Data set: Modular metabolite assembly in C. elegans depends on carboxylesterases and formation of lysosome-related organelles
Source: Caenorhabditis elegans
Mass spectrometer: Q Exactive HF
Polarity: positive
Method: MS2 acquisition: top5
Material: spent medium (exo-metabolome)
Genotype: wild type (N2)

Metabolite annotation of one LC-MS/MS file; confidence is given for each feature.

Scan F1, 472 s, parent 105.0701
105.0702 / 100 (C8H9+ (precursor))
103.0546 / 17
95.0495 / 5
79.0547 / 25 (C6H7+)
77.0390 / 2 (C6H5+)
53.0393 / 6 (C4H5+)
Annotation: The ion is C8H9+.

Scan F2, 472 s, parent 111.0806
111.0807 / 100 (C7H11O+ (precursor))
93.0703 / 15 (C7H9+)
91.0546 / 5
83.0860 / 8 (C6H11+)
69.0705 / 13 (C5H9+)
69.0341 / 4 (C4H5O+)
67.0549 / 3 (C5H7+)
55.0550 / 50 (C4H7+)
55.0186 / 10 (C3H3O+)
53.0393 / 3 (C4H5+)
Annotation: The ion is C7H11O+.
Ranked candidates for C7H12O2 [M+H-H2O]+: 2-heptenoic acid, CCCCC=CC(=O)O (13%) | 5-propyloxolan-2-one, CCCC1CCC(=O)O1 (6%) | not listed (81%)

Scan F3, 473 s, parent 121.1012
121.1012 / 90 (C9H13+ (precursor))
105.0702 / 17 (C8H9+)
93.0703 / 100 (C7H9+)
91.0546 / 15 (C7H7+)
79.0548 / 52 (C6H7+)
67.0548 / 20 (C5H7+)
55.0550 / 8 (C4H7+)
53.0393 / 5 (C4H5+)
Annotation: The ion is C9H13+.

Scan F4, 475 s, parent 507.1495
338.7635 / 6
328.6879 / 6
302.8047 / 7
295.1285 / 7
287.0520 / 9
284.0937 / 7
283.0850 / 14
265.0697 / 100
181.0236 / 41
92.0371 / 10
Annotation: Unassigned.

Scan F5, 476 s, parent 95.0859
95.0860 / 100 (C7H11+ (precursor))
93.0703 / 14
67.0549 / 71 (C5H7+)
55.0550 / 22 (C4H7+)
Annotation: The ion is C7H11+.
Ranked candidates for C7H12O [M+H-H2O]+: 2E,4Z-Heptadien-1-ol, CCC=CC=CCO (13%) | not listed (87%)
